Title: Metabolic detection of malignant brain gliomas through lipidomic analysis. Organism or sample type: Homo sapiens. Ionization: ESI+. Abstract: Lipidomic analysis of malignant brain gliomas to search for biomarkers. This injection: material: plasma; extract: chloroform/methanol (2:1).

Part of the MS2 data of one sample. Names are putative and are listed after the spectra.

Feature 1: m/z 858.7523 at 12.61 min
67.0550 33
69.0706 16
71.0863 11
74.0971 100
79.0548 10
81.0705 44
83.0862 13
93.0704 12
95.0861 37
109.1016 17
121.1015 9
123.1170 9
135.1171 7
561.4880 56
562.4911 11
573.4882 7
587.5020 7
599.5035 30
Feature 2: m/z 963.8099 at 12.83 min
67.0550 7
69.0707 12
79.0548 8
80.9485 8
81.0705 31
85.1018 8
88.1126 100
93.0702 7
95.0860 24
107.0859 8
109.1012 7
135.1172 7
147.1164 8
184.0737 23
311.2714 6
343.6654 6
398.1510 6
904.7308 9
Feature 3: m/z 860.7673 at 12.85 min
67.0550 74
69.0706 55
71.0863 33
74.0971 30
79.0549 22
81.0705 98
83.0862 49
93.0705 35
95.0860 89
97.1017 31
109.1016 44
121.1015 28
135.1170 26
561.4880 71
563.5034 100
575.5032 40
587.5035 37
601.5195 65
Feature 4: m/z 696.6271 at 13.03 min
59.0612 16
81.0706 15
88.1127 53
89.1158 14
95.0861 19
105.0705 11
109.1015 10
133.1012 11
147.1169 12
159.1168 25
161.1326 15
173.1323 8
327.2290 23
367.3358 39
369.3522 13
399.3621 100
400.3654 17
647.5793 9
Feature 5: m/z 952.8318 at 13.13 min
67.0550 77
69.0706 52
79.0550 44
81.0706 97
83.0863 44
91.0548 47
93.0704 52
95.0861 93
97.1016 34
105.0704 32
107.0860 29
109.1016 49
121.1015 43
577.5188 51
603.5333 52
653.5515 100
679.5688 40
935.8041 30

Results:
1 (858.7523): Ion formula C54H100NO6+; adduct and structure open. Likely class: Glycerolipids.
Peaks: 67.0550 C5H7+ | 69.0706 C5H9+ | 71.0863 C5H11+ | 79.0548 C6H7+ | 81.0705 C6H9+ | 83.0862 C6H11+ | 93.0704 C7H9+ | 95.0861 C7H11+ | 109.1016 C8H13+ | 121.1015 C9H13+ | 123.1170 C9H15+ | 135.1171 C10H15+ | 561.4880 C36H65O4+ | 573.4882 C37H65O4+ | 587.5020 C38H67O4+ | 599.5035 C39H67O4+
2 (963.8099): Ion formula C61H107N2O6+; adduct and structure open. This ion alone may not settle the call.
Peaks: 67.0550 C5H7+ | 69.0707 C5H9+ | 79.0548 C6H7+ | 81.0705 C6H9+ | 85.1018 C6H13+ | 88.1126 C5H14N+ | 93.0702 C7H9+ | 95.0860 C7H11+ | 107.0859 C8H11+ | 109.1012 C8H13+ | 135.1172 C10H15+ | 147.1164 C11H15+ | 311.2714 C18H35N2O2+
3 (860.7673): Ion formula C54H102NO6+; adduct and structure open. Likely class: Glycerolipids.
Peaks: 67.0550 C5H7+ | 69.0706 C5H9+ | 71.0863 C5H11+ | 79.0549 C6H7+ | 81.0705 C6H9+ | 83.0862 C6H11+ | 93.0705 C7H9+ | 95.0860 C7H11+ | 97.1017 C7H13+ | 109.1016 C8H13+ | 121.1015 C9H13+ | 135.1170 C10H15+ | 561.4880 C36H65O4+ | 563.5034 C36H67O4+ | 575.5032 C37H67O4+ | 587.5035 C38H67O4+ | 601.5195 C39H69O4+
4 (696.6271): Ion formula C46H82NO3+; adduct and structure open. Likely class: Steroids and steroid derivatives.
Peaks: 81.0706 C6H9+ | 95.0861 C7H11+ | 105.0705 C8H9+ | 109.1015 C8H13+ | 133.1012 C10H13+ | 147.1169 C11H15+ | 159.1168 C12H15+ | 161.1326 C12H17+ | 173.1323 C13H17+ | 367.3358 C27H43+ | 369.3522 C27H45+ | 399.3621 C28H47O+ | 647.5793 C45H75O2+ (CH7NO lost)
5 (952.8318): Level 3: TG 58:6 | C61H106O6 | [M+NH4]+.
Peaks: 67.0550 C5H7+ | 69.0706 C5H9+ | 79.0550 C6H7+ | 81.0706 C6H9+ | 83.0863 C6H11+ | 91.0548 C7H7+ | 93.0704 C7H9+ | 95.0861 C7H11+ | 97.1016 C7H13+ | 105.0704 C8H9+ | 107.0860 C8H11+ | 109.1016 C8H13+ | 121.1015 C9H13+ | 577.5188 C37H69O4+ | 603.5333 C39H71O4+ | 653.5515 C43H73O4+ | 679.5688 C45H75O4+ | 935.8041 C61H107O6+ (NH3 lost)
